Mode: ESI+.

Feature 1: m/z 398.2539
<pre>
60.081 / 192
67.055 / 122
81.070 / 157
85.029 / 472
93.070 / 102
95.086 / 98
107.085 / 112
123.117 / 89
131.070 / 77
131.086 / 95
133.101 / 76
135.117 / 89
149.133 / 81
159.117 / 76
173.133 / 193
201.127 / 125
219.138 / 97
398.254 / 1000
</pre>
Fragments are those of a acylcarnitine. Mass fits CAR 14:3;O2, C21H35NO6, as [M+H]+. Eluted at 3.9 min.

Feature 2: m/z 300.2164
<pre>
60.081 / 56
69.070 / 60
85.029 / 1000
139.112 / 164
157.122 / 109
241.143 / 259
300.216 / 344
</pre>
Fragments are those of a acylcarnitine. Mass fits CAR 9:1, C16H29NO4, as [M+H]+. Eluted at 3.9 min.

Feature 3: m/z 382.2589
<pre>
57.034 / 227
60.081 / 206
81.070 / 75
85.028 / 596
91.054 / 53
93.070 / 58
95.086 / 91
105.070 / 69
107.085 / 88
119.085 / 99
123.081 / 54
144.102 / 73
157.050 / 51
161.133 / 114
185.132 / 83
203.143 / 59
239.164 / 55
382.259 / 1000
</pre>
CAR 14:3;O, C21H35NO5, [M+H]+; acylcarnitine by its class-specific fragments. Eluted at 3.9 min.

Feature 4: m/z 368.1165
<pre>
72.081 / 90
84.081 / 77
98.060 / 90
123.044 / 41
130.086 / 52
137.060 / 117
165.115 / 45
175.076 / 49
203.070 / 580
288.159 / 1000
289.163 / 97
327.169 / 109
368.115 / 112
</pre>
Ion C17H22NO6S+, likely [M+H]+ of C17H21NO6S; structure open. Eluted at 3.9 min.
Ranked candidates for C17H21NO6S [M+H]+: COc1cc(C=CC=CC(=O)N2CCCCC2)ccc1OS(=O)(=O)O (in silico), p=0.21 | none of these, p=0.79

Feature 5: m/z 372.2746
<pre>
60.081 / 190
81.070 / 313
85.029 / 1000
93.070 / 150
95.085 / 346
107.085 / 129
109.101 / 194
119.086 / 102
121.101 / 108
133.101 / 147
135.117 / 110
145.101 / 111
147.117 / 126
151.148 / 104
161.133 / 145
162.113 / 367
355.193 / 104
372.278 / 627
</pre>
Level 3: CAR 13:1;O | C20H37NO5 | [M+H]+. Eluted at 3.9 min.

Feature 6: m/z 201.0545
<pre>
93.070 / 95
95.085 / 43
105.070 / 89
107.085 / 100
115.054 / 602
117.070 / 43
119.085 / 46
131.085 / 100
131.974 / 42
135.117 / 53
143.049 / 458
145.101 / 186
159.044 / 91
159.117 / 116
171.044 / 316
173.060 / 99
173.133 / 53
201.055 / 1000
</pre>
Ion formula C12H9O3+; adduct and structure open. Eluted at 3.9 min.
Ranked candidates: Piperic Acid, O=C(O)C=CC=Cc1ccc2c(c1)OCO2 as [M+H-H2O]+, p=0.30 | 4-(1,3-benzodioxol-5-ylmethylidene)cyclobut-2-en-1-one, O=C1C=CC1=Cc1ccc2c(c1)OCO2 as [M+H]+, p=0.06 | none of these, p=0.64

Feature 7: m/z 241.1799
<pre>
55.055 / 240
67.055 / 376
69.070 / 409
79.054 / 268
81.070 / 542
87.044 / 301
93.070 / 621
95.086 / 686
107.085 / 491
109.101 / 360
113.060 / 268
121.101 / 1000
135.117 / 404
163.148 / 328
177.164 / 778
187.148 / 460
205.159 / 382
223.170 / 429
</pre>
Ion formula C14H25O3+; adduct and structure open. Eluted at 4.0 min.

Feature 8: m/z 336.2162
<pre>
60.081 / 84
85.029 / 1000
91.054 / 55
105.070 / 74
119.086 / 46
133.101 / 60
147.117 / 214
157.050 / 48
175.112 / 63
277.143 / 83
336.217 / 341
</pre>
Ion formula C19H30NO4+; adduct and structure open. Class: Fatty Acyls. Eluted at 4.0 min.

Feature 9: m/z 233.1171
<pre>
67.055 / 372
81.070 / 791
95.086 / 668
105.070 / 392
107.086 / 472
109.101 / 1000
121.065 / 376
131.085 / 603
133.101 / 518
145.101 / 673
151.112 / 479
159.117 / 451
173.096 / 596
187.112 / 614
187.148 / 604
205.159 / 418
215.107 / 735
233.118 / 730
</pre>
Ion formula C14H17O3+; adduct and structure open. Eluted at 4.0 min.

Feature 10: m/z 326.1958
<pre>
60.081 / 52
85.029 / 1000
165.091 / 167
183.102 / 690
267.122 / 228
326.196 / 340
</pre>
Level 3: CAR 10:3;O | C17H27NO5 | [M+H]+. Eluted at 4.0 min.

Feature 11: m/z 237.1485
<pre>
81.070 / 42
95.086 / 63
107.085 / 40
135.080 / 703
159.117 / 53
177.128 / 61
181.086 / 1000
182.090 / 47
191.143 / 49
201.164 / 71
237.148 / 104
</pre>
Ion formula C14H21O3+; adduct and structure open. Eluted at 4.0 min.

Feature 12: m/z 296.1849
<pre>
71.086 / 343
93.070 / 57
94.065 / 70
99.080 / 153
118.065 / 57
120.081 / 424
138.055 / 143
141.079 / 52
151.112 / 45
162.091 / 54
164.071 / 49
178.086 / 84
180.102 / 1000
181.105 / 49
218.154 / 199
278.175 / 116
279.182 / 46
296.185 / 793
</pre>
Formula only (level 4): ion C16H26NO4+; adduct uncertain. Eluted at 4.0 min.

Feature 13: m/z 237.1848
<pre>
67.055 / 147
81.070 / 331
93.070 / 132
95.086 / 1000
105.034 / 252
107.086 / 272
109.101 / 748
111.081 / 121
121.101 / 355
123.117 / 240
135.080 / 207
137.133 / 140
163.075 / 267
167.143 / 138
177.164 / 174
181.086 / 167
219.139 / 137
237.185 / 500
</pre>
Ion formula C15H25O2+; adduct and structure open. Eluted at 4.0 min.

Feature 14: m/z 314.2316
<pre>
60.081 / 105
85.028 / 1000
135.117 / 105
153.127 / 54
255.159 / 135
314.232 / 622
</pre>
C17H32NO4, seen as [M]+: CAR 10:1. Eluted at 4.1 min.

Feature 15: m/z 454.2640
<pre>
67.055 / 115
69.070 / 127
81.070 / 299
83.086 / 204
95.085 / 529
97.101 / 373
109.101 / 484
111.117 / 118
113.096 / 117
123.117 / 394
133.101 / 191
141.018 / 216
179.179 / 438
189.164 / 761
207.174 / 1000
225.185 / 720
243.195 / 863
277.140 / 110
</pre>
Ion C20H40NO10+, likely [M+NH4]+ of C20H36O10; structure open. Eluted at 4.1 min.

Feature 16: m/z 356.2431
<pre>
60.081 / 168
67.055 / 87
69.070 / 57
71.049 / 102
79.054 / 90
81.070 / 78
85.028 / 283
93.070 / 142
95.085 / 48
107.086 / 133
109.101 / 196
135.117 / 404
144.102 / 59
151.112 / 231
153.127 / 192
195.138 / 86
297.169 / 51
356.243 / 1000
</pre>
Level 3: CAR 12:2;O | C19H33NO5 | [M+H]+. Only the carbons, unsaturation and extra oxygens of the chain are known. Eluted at 4.1 min.

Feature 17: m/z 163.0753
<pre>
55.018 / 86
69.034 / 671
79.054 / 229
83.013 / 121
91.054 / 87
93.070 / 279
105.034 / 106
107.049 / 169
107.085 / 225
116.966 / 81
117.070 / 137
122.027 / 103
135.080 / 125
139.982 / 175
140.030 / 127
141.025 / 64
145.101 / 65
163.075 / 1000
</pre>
Ion formula C10H11O2+; adduct and structure open. Eluted at 4.1 min.

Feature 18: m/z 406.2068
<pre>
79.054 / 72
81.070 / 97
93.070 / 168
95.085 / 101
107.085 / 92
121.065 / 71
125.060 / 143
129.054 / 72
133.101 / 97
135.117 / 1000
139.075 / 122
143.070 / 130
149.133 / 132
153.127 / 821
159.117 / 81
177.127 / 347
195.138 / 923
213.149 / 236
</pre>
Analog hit: 2-[2-[(Z)-pent-2-enyl]-3-[3,4,5-trihydroxy-6-(hydroxymethyl)oxan-2-yl]oxycyclopentyl]acetic acid | CCC=CCC1C(CC(=O)O)CCC1OC1OC(CO)C(O)C(O)C1O | [M+NH4]+ | delta +13.9793 | +O -H2. That gives C18H28O9 ([M+NH4]+). The formula is firmer than the structure. Eluted at 4.1 min.

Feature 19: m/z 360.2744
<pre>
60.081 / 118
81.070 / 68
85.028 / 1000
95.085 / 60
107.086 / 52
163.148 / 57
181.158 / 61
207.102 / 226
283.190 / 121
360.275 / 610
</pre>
[M+H]+ of CAR 12:0;O, C19H37NO5 (rule-based lipid annotation). Eluted at 4.1 min.

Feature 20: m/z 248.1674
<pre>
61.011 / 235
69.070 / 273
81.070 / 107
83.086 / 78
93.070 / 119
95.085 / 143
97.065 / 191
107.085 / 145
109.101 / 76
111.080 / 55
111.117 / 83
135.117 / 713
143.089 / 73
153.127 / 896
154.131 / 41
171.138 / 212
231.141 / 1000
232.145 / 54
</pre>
Ion formula C12H26NO2S+; adduct and structure open. Eluted at 4.1 min.

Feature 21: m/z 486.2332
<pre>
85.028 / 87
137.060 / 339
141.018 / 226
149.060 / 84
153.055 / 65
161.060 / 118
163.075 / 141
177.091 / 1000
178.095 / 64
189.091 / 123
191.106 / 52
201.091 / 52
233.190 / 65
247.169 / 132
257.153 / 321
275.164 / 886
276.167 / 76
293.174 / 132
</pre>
Ion C23H36NO10+, likely [M+NH4]+ of C23H32O10; structure open. Eluted at 4.1 min.

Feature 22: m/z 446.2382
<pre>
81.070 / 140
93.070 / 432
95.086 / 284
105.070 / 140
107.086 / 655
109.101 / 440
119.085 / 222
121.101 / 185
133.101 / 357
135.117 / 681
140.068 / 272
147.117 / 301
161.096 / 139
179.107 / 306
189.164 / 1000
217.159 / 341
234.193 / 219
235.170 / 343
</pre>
Ion C21H36NO9+, likely [M+NH4]+ of C21H32O9; structure open. Class: Prenol lipids. Eluted at 4.1 min.

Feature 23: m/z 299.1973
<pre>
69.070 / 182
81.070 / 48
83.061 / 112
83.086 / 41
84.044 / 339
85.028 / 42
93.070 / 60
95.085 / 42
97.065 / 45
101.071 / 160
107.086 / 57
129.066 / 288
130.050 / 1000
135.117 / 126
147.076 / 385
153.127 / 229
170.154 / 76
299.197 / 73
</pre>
Ion formula C15H27N2O4+; adduct and structure open. Class: Carboxylic acids and derivatives. Eluted at 4.1 min.

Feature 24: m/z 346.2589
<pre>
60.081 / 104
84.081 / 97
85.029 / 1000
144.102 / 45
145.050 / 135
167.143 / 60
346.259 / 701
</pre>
acylcarnitine; CAR 11:0;O; C18H35NO5; [M+H]+. Eluted at 4.1 min.

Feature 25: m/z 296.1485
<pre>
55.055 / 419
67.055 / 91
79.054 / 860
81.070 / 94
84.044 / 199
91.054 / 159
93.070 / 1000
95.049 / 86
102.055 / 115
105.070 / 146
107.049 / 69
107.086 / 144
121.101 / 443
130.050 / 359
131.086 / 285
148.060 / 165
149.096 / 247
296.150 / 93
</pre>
Ion C15H22NO5+, likely [M+H]+ of C15H21NO5; structure open. Class: Carboxylic acids and derivatives. Eluted at 4.1 min.

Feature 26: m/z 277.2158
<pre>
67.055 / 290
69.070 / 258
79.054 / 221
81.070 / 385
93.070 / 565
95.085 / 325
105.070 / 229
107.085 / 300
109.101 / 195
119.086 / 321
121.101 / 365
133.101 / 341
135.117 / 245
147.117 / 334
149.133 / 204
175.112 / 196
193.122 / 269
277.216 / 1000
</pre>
Ion formula C18H29O2+; adduct and structure open. Eluted at 4.2 min.

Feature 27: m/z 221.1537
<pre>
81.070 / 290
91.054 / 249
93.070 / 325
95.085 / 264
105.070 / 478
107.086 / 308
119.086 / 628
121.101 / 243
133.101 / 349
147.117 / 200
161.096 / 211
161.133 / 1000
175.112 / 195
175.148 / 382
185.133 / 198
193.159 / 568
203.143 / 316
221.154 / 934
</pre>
Ion formula C14H21O2+; adduct and structure open. Eluted at 4.2 min.

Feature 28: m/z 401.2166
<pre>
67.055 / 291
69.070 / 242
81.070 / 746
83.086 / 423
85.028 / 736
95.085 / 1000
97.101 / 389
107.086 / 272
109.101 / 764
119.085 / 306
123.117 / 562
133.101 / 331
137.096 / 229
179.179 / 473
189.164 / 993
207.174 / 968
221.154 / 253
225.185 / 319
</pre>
Ion formula C20H33O8+; adduct and structure open. Eluted at 4.2 min.

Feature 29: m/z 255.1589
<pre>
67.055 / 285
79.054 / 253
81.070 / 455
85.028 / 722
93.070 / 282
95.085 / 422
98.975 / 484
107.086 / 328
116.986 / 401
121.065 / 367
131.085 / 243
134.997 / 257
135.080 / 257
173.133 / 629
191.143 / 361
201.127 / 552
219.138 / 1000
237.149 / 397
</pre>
Ion C14H23O4+, likely [M+H]+ of C14H22O4; structure open. Eluted at 4.2 min.

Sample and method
Species: Homo sapiens
MS platform: Q Exactive
Sample metadata: material: urine; method: C18 RP-UHPLC, positive mode, Q Exactive
Title: IIN - Seed Urine Data
